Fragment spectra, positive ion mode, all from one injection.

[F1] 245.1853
84.0813 (16, C5H10N+), 86.0969 (100, C5H12N+), 124.0871 (10), 129.1021 (6, C6H13N2O+), 132.1019 (11, C6H14NO2+), 140.1074 (5, C8H14NO+), 147.1129 (4, C6H15N2O2+ loss of C6H10O), 160.0757 (7), 201.1050 (5), 210.1490 (10, C12H20NO2+ loss of H2O + NH3), 227.1747 (5, C12H23N2O2+ loss of H2O), 228.1630 (7), 229.1582 (9), 245.1853 (78, precursor)
Call: C12H25N2O3+; most likely C12H24N2O3 as [M+H]+. No structure assigned. Likely class: Carboxylic acids and derivatives. Retention time: 53 s.
Possible structures for C12H24N2O3 [M+H]+ (probability): Leucylleucine, CC(C)CC(N)C(=O)NC(CC(C)C)C(=O)O (10%) | H-Leu-Ile-OH, CCC(C)C(NC(=O)C(N)CC(C)C)C(=O)O (6%) | H-Ile-Leu-OH, CCC(C)C(N)C(=O)NC(CC(C)C)C(=O)O (3%) | none of these (81%)

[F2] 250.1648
86.0955 (3), 88.1111 (3), 100.1110 (4), 136.0617 (9), 137.0457 (2), 176.0916 (11, C7H14NO4+ loss of C4H10O), 198.1123 (2), 214.1436 (10, C11H20NO3+ loss of 2 H2O), 216.1228 (3, C10H18NO4+ loss of CH6O), 232.1541 (100, C11H22NO4+ loss of H2O), 233.1575 (16), 250.1648 (13, precursor)
Call: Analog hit: *NC(C=O)C(O)C(O)C(O)CO with * = one 10:1 alkyl chain | [M+H]+ | delta -68.0626 | -C5H8. Ion C11H24NO5+, neutral C11H23NO5. The link is tentative. Retention time: 32 s.

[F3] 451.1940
87.0445 (5, C4H7O2+), 89.0602 (84, C4H9O2+), 90.0635 (4), 98.9846 (8, H4O4P+), 124.9999 (100, C2H6O4P+), 133.0859 (43), 134.0892 (4), 169.0259 (36, C4H10O5P+), 177.1120 (12, C8H17O4+), 213.0521 (9, C6H14O6P+), 257.0782 (8, C8H18O7P+), 301.1042 (6, C10H22O8P+), 331.1722 (11), 451.1912 (42, precursor)
Call: C16H36O12P+; most likely C16H35O12P as [M+H]+. No structure assigned. Likely class: Organic phosphoric acids and derivatives. Retention time: 97 s.
Possible structures for C16H35O12P [M+H]+ (probability): O=P(O)(O)OCCOCCOCCOCCOCCOCCOCCOCCO (in silico) (10%) | O=P(O)(OCCOCCOCCOCCO)OCCOCCOCCOCCO (in silico) (6%) | none of these (84%)

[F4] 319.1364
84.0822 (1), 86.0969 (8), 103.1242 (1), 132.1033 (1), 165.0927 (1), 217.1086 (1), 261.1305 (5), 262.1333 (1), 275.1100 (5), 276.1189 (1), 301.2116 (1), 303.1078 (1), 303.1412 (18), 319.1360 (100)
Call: No annotation. Retention time: 61 s.

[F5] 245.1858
84.0813 (37, C5H10N+), 85.0289 (15, C4H5O2+), 86.0970 (34, C5H12N+), 114.0665 (12), 124.0871 (26), 129.1023 (12, C6H13N2O+), 186.1488 (8, C10H20NO2+ loss of C2H5NO), 188.0706 (18), 209.1649 (12, C12H21N2O+ loss of 2 H2O), 210.1515 (12), 227.1754 (13, C12H23N2O2+ loss of H2O), 228.1592 (74, C12H22NO3+ loss of NH3), 229.1630 (13), 245.1854 (100, precursor)
Call: C12H25N2O3+; most likely C12H24N2O3 as [M+H]+. No structure assigned. Retention time: 82 s.
Possible structures for C12H24N2O3 [M+H]+ (probability): NCCCCNC(=O)CCCCCCC(=O)O (in silico) (15%) | N-(6-aminohexanoyl)-6-aminohexanoic acid, NCCCCCC(=O)NCCCCCC(=O)O (4%) | none of these (81%)

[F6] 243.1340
84.0449 (41, C4H6NO+), 84.0813 (13, C5H10N+), 84.9602 (13), 86.0969 (100, C5H12N+), 98.9857 (14), 105.0350 (5), 114.0664 (25), 129.0676 (6), 132.1019 (49, C6H14NO2+), 141.0675 (5), 197.1283 (38, C10H17N2O2+ loss of CH2O2), 203.0256 (6), 221.0365 (12), 243.1357 (7, precursor)
Call: Ion formula C11H19N2O4+; adduct and structure open. Likely class: Carboxylic acids and derivatives. Retention time: 48 s.

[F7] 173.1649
84.0812 (2), 86.0969 (100, C5H12N+ loss of C4H9NO), 87.0445 (4), 87.1001 (6), 100.0760 (11, C5H10NO+ loss of C4H11N), 103.1233 (9, C5H15N2+ loss of C4H6O), 112.0759 (2), 114.0915 (18, C6H12NO+ loss of C3H9N), 115.0755 (3), 116.0707 (3), 131.1178 (10, C6H15N2O+ loss of C3H6), 156.1382 (55, C9H18NO+ loss of NH3), 157.1422 (6), 173.1647 (64, precursor)
Call: C9H21N2O+; most likely C9H20N2O as [M+H]+. No structure assigned. Likely class: Carboximidic acids and derivatives. Retention time: 32 s.
Possible structures for C9H20N2O [M+H]+ (probability): N-(5-aminopentyl)butanamide, CCCC(=O)NCCCCCN (in silico) (10%) | N-(5-aminopentyl)-2-methylpropanamide, CC(C)C(=O)NCCCCCN (9%) | none of these (81%)

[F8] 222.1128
84.0813 (7, C5H10N+), 86.0970 (10, C5H12N+), 89.0604 (7), 91.0547 (5, C7H7+), 119.0495 (14, C8H7O+), 120.0810 (100, C8H10N+), 121.0286 (17, C7H5O2+), 130.0653 (6, C9H8N+ loss of C3H8O3), 155.9748 (10), 176.0732 (12), 177.9590 (8), 178.1225 (17, C11H16NO+ loss of CO2), 200.9722 (10), 222.1122 (30, precursor)
Call: C12H16NO3+; most likely C12H15NO3 as [M+H]+. No structure assigned. Retention time: 45 s.

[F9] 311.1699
86.0970 (4, C5H12N+), 87.0445 (4), 89.0602 (7), 103.0394 (17), 110.0716 (100, C5H8N3+), 111.0749 (7), 114.0665 (5), 156.0767 (78, C6H10N3O2+), 156.1019 (13, C8H14NO2+), 157.0805 (6), 161.0445 (6), 224.0665 (17), 265.1654 (8, C13H21N4O2+ loss of CH2O2), 311.1707 (33, precursor)
Call: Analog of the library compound (CCCCC(=O)NC(Cc1c[nH]cn1)C(=O)O); mass difference +71.0371, +C3H5NO. Likely C14H22N4O4, observed as [M+H]+. The link is tentative. Retention time: 93 s.

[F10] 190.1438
88.0398 (26, C3H6NO2+), 95.0859 (33, C7H11+ loss of C2H9NO3), 109.1014 (7, C8H13+ loss of CH7NO3), 112.1123 (71, C7H14N+ loss of C2H6O3), 113.1156 (6), 126.1278 (10, C8H16N+ loss of CH2O2 + H2O), 130.1227 (100, C7H16NO+ loss of C2H4O2), 131.1261 (9), 137.0960 (10, C9H13O+ loss of 2 H2O + NH3), 139.9821 (8), 154.1225 (11, C9H16NO+ loss of 2 H2O), 167.9769 (17), 172.1330 (49, C9H18NO2+ loss of H2O), 190.1438 (27, precursor)
Call: C9H20NO3+; most likely C9H19NO3 as [M+H]+. No structure assigned. Likely class: Carboxylic acids and derivatives. Retention time: 97 s.
Possible structures for C9H19NO3 [M+H]+ (probability): CCCCCC(O)C(N)CC(=O)O (in silico) (13%) | none of these (87%)

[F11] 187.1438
84.0813 (9, C5H10N+), 86.0969 (100, C5H12N+), 100.0761 (34, C5H10NO+ loss of C4H9NO), 114.0916 (15, C6H12NO+ loss of C3H7NO), 117.1024 (7, C5H13N2O+ loss of C4H6O), 128.1071 (36, C7H14NO+ loss of C2H5NO), 131.1179 (6, C6H15N2O+ loss of C3H4O), 132.1019 (36, C6H14NO2+ loss of C3H5N), 143.1178 (31, C7H15N2O+ loss of C2H4O), 145.1334 (44, C7H17N2O+ loss of C2H2O), 163.9402 (6), 170.1174 (6, C9H16NO2+ loss of NH3), 171.1489 (36), 187.1437 (28, precursor)
Call: Ion formula C9H19N2O2+; adduct and structure open. Retention time: 40 s.

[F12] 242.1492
84.0450 (41, C4H6NO+), 84.0813 (100, C5H10N+), 86.0970 (100, C5H12N+), 105.0338 (33, C7H5O+), 114.0665 (54, C4H8N3O+), 121.0649 (35, C8H9O+), 132.1019 (30, C6H14NO2+), 140.1181 (37, C7H14N3+), 166.0975 (46, C8H12N3O+ loss of C3H8O2), 183.1243 (50), 197.1285 (62, C10H17N2O2+ loss of CH3NO), 210.1269 (40), 226.1300 (42), 242.1499 (96, precursor)
Call: Best ion formula, uncertain: C11H20N3O3+. Retention time: 34 s.

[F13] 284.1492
86.0979 (4), 87.0454 (6), 89.0602 (8, C4H9O2+), 103.0393 (16, C4H7O3+), 105.0702 (34, C8H9+), 114.0678 (4), 116.0721 (4), 133.0860 (5), 134.0965 (22, C9H12N+), 174.0086 (16), 239.1494 (6), 248.1279 (12, C14H18NO3+ loss of 2 H2O), 266.1383 (100, C14H20NO4+ loss of H2O), 267.1418 (20)
Call: C14H22NO5+; most likely C14H21NO5 as [M+H]+. No structure assigned. Retention time: 50 s.
Possible structures for C14H21NO5 [M+H]+ (probability): 3,4,5,6-tetrahydroxy-2-(2-phenylethylamino)hexanal, O=CC(NCCc1ccccc1)C(O)C(O)C(O)CO (14%) | OCC1OC(O)(CNCCc2ccccc2)C(O)C1O (in silico) (5%) | OC1COC(O)(CNCCc2ccccc2)C(O)C1O (in silico) (5%) | OCC1(O)OC(CNCCc2ccccc2)C(O)C1O (3%) | none of these (73%)

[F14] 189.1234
86.0970 (100, C5H12N+), 87.0446 (38, C4H7O2+), 87.1002 (7), 89.0602 (6, C4H9O2+), 100.0760 (22, C5H10NO+ loss of C3H7NO2), 115.0392 (6, C5H7O3+ loss of C3H10N2), 116.9664 (11), 132.1019 (69, C6H14NO2+ loss of C2H3NO), 133.1056 (6), 139.9821 (19), 143.1179 (56, C7H15N2O+ loss of CH2O2), 167.9769 (34), 171.1489 (10), 189.1238 (6, precursor)
Call: C8H17N2O3+; most likely C8H16N2O3 as [M+H]+. No structure assigned. Likely class: Carboxylic acids and derivatives. Retention time: 36 s.
Possible structures for C8H16N2O3 [M+H]+ (probability): Gly-Leu, CC(C)CC(NC(=O)CN)C(=O)O (35%) | Gly-Ile, CCC(C)C(NC(=O)CN)C(=O)O (9%) | none of these (56%)

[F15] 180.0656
86.0969 (3), 91.0547 (3), 93.0703 (4), 95.0496 (3), 105.0338 (73, C7H5O+ loss of C2H5NO2), 106.0371 (7), 121.0649 (100, C8H9O+ loss of CHNO2), 122.0682 (11), 136.1121 (4), 138.0913 (9), 161.0647 (3), 174.9847 (3)
Call: Ion formula C9H10NO3+; adduct and structure open. Likely class: Benzene and substituted derivatives. Retention time: 97 s.

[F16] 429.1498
215.1389 (4), 243.1199 (2), 287.1453 (3), 331.1719 (12, C14H28NaO7+ loss of H3PO4), 332.1758 (2), 349.1830 (96, C14H30NaO8+ loss of HPO3), 350.1863 (18), 351.1882 (2), 367.1130 (3), 411.1389 (28, C14H29NaO10P+ loss of H2O), 412.1422 (6), 429.1493 (100, precursor)
Call: C14H31NaO11P+; most likely C14H31O11P as [M+Na]+. No structure assigned. Retention time: 70 s.
Possible structures for C14H31O11P [M+Na]+ (probability): O=P(O)(O)OCCOCCOCCOCCOCCOCCOCCO (in silico) (23%) | none of these (77%)

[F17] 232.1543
84.0449 (3), 84.0813 (4, C5H10N+), 85.0289 (100, C4H5O2+), 86.0322 (4), 86.0969 (53, C5H12N+), 87.1001 (7), 130.0500 (6, C5H8NO3+), 132.1019 (9, C6H14NO2+), 144.1015 (3), 147.0764 (3), 173.0807 (20, C8H13O4+ loss of C3H9N), 187.1440 (5), 216.1591 (7), 232.1541 (46, precursor)
Call: Lipid: CAR 4:0 (C11H21NO4, [M+H]+). Retention time: 48 s.

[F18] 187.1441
79.0548 (3, C6H7+), 84.0813 (3, C5H10N+), 86.0969 (3, C5H12N+), 107.0857 (3, C8H11+ loss of CH8N2O2), 123.0806 (4, C8H11O+ loss of CH8N2O), 124.1122 (14, C8H14N+ loss of CH5NO2), 142.1227 (3, C8H16NO+ loss of CH3NO), 152.1068 (4, C9H14NO+ loss of H2O + NH3), 163.9401 (3), 165.9818 (2), 169.1335 (12, C9H17N2O+ loss of H2O), 170.1174 (23, C9H16NO2+ loss of NH3), 171.1211 (3), 187.1440 (100, precursor)
Call: Best ion formula, uncertain: C9H19N2O2+. Retention time: 89 s.

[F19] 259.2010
84.0813 (9, C5H10N+), 86.0969 (100, C5H12N+), 87.1002 (6), 103.1234 (5, C5H15N2+), 118.0653 (4, C8H8N+), 129.1022 (6, C6H13N2O+), 147.1125 (7, C6H15N2O2+), 156.1019 (5, C8H14NO2+), 210.0434 (5), 223.1804 (17, C13H23N2O+ loss of 2 H2O), 224.1644 (10, C13H22NO2+ loss of H2O + NH3), 241.1909 (7, C13H25N2O2+ loss of H2O), 242.1738 (6), 259.2016 (92, precursor)
Call: C13H27N2O3+; most likely C13H26N2O3 as [M+H]+. No structure assigned. Retention time: 95 s.
Possible structures for C13H26N2O3 [M+H]+ (probability): NCCCCCNC(=O)CCCCCCC(=O)O (in silico) (13%) | none of these (87%)

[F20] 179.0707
81.0704 (4), 95.0495 (3), 105.0338 (100, C7H5O+ loss of C3H6O2), 105.0701 (3), 106.0371 (3), 109.0651 (15, C7H9O+ loss of C3H2O2), 119.0493 (5, C8H7O+ loss of C2H4O2), 120.0809 (5), 121.0649 (42, C8H9O+ loss of C2H2O2), 123.0806 (4), 138.0912 (4), 151.0753 (5, C9H11O2+ loss of CO), 174.9848 (3), 179.0702 (14, precursor)
Call: Ion formula C10H11O3+; adduct and structure open. Retention time: 91 s.

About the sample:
Species: Homo sapiens
MS platform: Q Exactive
Study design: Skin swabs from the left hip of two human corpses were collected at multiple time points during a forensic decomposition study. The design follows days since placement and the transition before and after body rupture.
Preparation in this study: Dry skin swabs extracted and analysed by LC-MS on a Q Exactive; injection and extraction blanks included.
This injection: time: 12 days since placement; material: skin swab, left hip (dry swab); clinical group: post rupture
Title: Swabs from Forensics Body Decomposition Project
